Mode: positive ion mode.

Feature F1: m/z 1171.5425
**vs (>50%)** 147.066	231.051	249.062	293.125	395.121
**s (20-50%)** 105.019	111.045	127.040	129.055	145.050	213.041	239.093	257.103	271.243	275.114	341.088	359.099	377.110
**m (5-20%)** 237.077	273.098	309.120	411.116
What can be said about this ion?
The ion is C53H87O28+. Confidence 0.91. Elutes at 303 s.
Assigned peaks: 105.019: C3H5O4+; 111.045: C6H7O2+; 127.040: C6H7O3+; 129.055: C6H9O3+; 145.050: C6H9O4+; 147.066: C6H11O4+; 213.041: C9H9O6+; 231.051: C9H11O7+; 237.077: C12H13O5+; 239.093: C12H15O5+; 249.062: C9H13O8+; 257.103: C12H17O6+; 271.243: C20H31+; 273.098: C12H17O7+; 275.114: C12H19O7+; 293.125: C12H21O8+; 309.120: C12H21O9+; 341.088: C15H17O9+; 359.099: C15H19O10+; 377.110: C15H21O11+; 395.121: C15H23O12+

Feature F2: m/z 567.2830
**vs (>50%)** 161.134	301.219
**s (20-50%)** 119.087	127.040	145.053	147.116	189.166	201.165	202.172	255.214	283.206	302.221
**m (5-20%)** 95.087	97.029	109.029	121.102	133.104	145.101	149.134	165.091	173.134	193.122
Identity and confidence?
The ion is C29H43O11+. Confidence 0.97. Elutes at 318 s.
Assigned peaks: 95.087: C7H11+; 97.029: C5H5O2+; 109.029: C6H5O2+; 119.087: C9H11+; 121.102: C9H13+; 127.040: C6H7O3+; 145.101: C11H13+; 147.116: C11H15+; 149.134: C11H17+; 161.134: C12H17+; 165.091: C10H13O2+; 173.134: C13H17+; 193.122: C12H17O2+; 201.165: C15H21+; 202.172: C15H22+•; 283.206: C20H27O+; 301.219: C20H29O2+

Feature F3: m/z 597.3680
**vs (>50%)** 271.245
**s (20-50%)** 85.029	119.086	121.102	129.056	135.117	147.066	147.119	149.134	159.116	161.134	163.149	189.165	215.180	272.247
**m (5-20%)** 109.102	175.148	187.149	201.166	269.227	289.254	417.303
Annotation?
The ion is C32H53O10+. Confidence 1.00. Elutes at 316 s.
Assigned peaks: 85.029: C4H5O2+; 109.102: C8H13+; 119.086: C9H11+; 121.102: C9H13+; 129.056: C6H9O3+; 135.117: C10H15+; 147.066: C6H11O4+; 147.119: C11H15+; 149.134: C11H17+; 161.134: C12H17+; 163.149: C12H19+; 175.148: C13H19+; 187.149: C14H19+; 189.165: C14H21+; 201.166: C15H21+; 215.180: C16H23+; 269.227: C20H29+; 271.245: C20H31+; 289.254: C20H33O+; 417.303: C26H41O4+

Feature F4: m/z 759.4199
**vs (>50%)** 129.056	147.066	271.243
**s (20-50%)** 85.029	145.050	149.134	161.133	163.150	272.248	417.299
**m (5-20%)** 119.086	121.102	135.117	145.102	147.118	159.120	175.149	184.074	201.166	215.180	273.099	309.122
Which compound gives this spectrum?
Likely formula C38H62O15 ([M+H]+, ion C38H63O15+). Confidence 0.85. Elutes at 324 s.
Assigned peaks: 85.029: C4H5O2+; 119.086: C9H11+; 121.102: C9H13+; 129.056: C6H9O3+; 135.117: C10H15+; 145.050: C6H9O4+; 145.102: C11H13+; 147.066: C6H11O4+; 147.118: C11H15+; 149.134: C11H17+; 161.133: C12H17+; 175.149: C13H19+; 184.074: C9H12O4+•; 201.166: C15H21+; 215.180: C16H23+; 271.243: C20H31+; 273.099: C12H17O7+; 417.299: C26H41O4+

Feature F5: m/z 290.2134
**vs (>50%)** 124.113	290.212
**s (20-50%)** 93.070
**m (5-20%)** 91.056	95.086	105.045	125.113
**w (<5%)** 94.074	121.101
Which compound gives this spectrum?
Likely formula C18H27NO2 ([M+H]+, ion C18H28NO2+). Confidence 0.86. Elutes at 304 s.
Assigned peaks: 93.070: C7H9+; 95.086: C7H11+; 124.113: C8H14N+; 290.212: C18H28NO2+ precursor

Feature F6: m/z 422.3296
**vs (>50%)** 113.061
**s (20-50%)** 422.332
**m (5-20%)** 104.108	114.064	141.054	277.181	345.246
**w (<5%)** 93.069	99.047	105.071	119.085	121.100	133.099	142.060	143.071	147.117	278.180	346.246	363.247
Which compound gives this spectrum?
The ion is C25H44NO4+. Class: Prenol lipids. Confidence 0.99. Elutes at 315 s.
Assigned peaks: 104.108: C5H14NO+; 113.061: C6H9O2+; 141.054: C7H9O3+; 147.117: C11H15+; 277.181: C17H25O3+; 345.246: C22H33O3+; 422.332: C25H44NO4+ precursor

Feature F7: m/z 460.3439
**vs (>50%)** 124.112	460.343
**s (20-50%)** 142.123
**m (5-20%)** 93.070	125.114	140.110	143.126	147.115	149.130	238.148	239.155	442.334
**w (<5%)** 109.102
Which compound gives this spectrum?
The ion is C28H46NO4+. Confidence 0.98. Elutes at 325 s.
Assigned peaks: 93.070: C7H9+; 109.102: C8H13+; 124.112: C8H14N+; 142.123: C8H16NO+; 442.334: C28H44NO3+; 460.343: C28H46NO4+ precursor

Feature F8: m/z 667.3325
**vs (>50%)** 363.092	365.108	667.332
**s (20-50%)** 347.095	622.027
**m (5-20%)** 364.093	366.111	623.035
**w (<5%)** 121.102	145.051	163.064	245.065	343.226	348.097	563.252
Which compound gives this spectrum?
Likely formula C32H52O13 ([M+Na]+, ion C32H52NaO13+). Confidence 0.94. Elutes at 332 s.
Assigned peaks: 121.102: C9H13+; 343.226: C20H32NaO3+; 667.332: C32H52NaO13+ precursor

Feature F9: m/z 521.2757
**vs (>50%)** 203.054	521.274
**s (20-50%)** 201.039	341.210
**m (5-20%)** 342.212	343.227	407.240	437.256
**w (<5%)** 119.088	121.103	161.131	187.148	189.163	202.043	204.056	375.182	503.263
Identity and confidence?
Likely formula C26H42O9 ([M+Na]+, ion C26H42NaO9+). Confidence 0.97. Elutes at 310 s.
Assigned peaks: 201.039: C6H10NaO6+; 203.054: C6H12NaO6+; 341.210: C20H30NaO3+; 375.182: C19H28NaO6+; 407.240: C21H36NaO6+; 437.256: C24H37O7+; 521.274: C26H42NaO9+ precursor

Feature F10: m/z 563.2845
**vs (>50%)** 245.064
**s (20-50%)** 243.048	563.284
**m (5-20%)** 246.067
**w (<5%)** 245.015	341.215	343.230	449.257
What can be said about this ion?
Likely formula C28H44O10 ([M+Na]+, ion C28H44NaO10+). Confidence 0.97. Elutes at 337 s.
Assigned peaks: 243.048: C8H12NaO7+; 245.064: C8H14NaO7+; 563.284: C28H44NaO10+ precursor

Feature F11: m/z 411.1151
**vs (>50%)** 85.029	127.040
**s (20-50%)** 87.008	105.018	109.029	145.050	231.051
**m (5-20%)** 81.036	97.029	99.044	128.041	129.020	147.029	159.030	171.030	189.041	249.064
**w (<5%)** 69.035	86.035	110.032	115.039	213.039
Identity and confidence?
Best ion formula, uncertain: C15H23O13+. Confidence 0.80. Elutes at 336 s.
Assigned peaks: 69.035: C4H5O+; 85.029: C4H5O2+; 87.008: C3H3O3+; 97.029: C5H5O2+; 99.044: C5H7O2+; 105.018: C3H5O4+; 109.029: C6H5O2+; 127.040: C6H7O3+; 145.050: C6H9O4+; 147.029: C5H7O5+; 159.030: C6H7O5+; 171.030: C7H7O5+; 189.041: C7H9O6+; 213.039: C9H9O6+; 231.051: C9H11O7+
Possible structures for C15H24O14 [M+H-H2O]+ (probability): O=C(O)CC(=O)OCC1OC(OC2C(CO)OC(O)C(O)C2O)C(O)C(O)C1O (in silico) 11%; O=C(O)CC(=O)OCC1OC(OCC2OC(O)C(O)C(O)C2O)C(O)C(O)C1O (in silico) 6%; none of these 83%

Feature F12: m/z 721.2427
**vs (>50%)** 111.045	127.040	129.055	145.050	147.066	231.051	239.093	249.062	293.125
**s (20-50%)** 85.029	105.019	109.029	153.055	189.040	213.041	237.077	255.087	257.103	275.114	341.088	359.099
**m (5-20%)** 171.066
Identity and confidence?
Likely formula C27H44O22 ([M+H]+, ion C27H45O22+). Class: Organooxygen compounds. Confidence 0.92. Elutes at 302 s.
Assigned peaks: 85.029: C4H5O2+; 105.019: C3H5O4+; 109.029: C6H5O2+; 111.045: C6H7O2+; 127.040: C6H7O3+; 129.055: C6H9O3+; 145.050: C6H9O4+; 147.066: C6H11O4+; 153.055: C8H9O3+; 171.066: C8H11O4+; 189.040: C7H9O6+; 213.041: C9H9O6+; 231.051: C9H11O7+; 237.077: C12H13O5+; 239.093: C12H15O5+; 249.062: C9H13O8+; 255.087: C12H15O6+; 257.103: C12H17O6+; 275.114: C12H19O7+; 293.125: C12H21O8+; 341.088: C15H17O9+; 359.099: C15H19O10+

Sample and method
Source given for the study: food metagenome
Instrument: maXis
Preparation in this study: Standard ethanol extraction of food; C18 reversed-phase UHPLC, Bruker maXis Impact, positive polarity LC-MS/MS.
Extract: ethanol
Material: Pepper_hot_chili_raw
Method: C18 RP-UHPLC, maXis Impact, positive LC-MS/MS
Data set: GFOP - Food - Plate13 complex
Tags: Global FoodOmics, GFOP, food, complex foods, metabolome, microbiome
Accession: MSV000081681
